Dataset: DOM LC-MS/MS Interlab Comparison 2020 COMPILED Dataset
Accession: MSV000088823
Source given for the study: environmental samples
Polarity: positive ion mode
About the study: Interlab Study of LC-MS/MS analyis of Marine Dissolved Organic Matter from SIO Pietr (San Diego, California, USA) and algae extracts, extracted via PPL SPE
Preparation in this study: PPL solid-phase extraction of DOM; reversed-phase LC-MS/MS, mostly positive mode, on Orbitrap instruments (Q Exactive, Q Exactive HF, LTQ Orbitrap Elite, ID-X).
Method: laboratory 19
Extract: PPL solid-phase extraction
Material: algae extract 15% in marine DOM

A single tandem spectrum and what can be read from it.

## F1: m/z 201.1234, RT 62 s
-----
60.044:3% C2H6NO+ (C7H11NO2 lost)
62.060:5% C2H8NO+ (C7H9NO2 lost)
67.054:4% C5H7+ (C4H10N2O3 lost)
70.065:9% C4H8N+ (C5H9NO3 lost)
72.081:10% C4H10N+ (C5H7NO3 lost)
81.033:3% C5H5O+ (C4H12N2O2 lost)
81.070:4% C6H9+ (C3H8N2O3 lost)
83.049:5% C5H7O+ (C4H10N2O2 lost)
84.044:9% C4H6NO+ (C5H11NO2 lost)
84.081:10% C5H10N+ (C4H7NO3 lost)
86.096:8% C5H12N+ (C4H5NO3 lost)
90.055:4% C3H8NO2+ (C6H9NO lost)
95.049:6% C6H7O+ (C3H10N2O2 lost)
97.028:4% C5H5O2+ (C4H12N2O lost)
97.065:3% C6H9O+ (C3H8N2O2 lost)
98.060:7% C5H8NO+ (C4H9NO2 lost)
99.044:5% C5H7O2+ (C4H10N2O lost)
102.091:15% C5H12NO+ (C4H5NO2 lost)
109.065:4% C7H9O+ (C2H8N2O2 lost)
111.044:5% C6H7O2+ (C3H10N2O lost)
113.060:4% C6H9O2+ (C3H8N2O lost)
123.044:4% C7H7O2+ (C2H10N2O lost)
124.076:4% C7H10NO+ (C2H7NO2 lost)
127.087:5% C6H11N2O+ (C3H6O2 lost)
128.071:3% C6H10NO2+ (C3H7NO lost)
130.086:3% C6H12NO2+ (C3H5NO lost)
137.060:6% C8H9O2+ (CH8N2O lost)
141.055:4% C7H9O3+ (C2H8N2 lost)
141.066:8% C6H9N2O2+ (C3H8O lost)
142.086:4% C7H12NO2+ (C2H5NO lost)
156.102:4% C8H14NO2+ (CH3NO lost)
165.055:4%
183.113:4% C9H15N2O2+ (H2O lost)
184.097:3% C9H14NO3+ (NH3 lost)
186.100:29%
201.123:100% precursor
-----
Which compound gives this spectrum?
Composition C9H17N2O3+; not identified further.
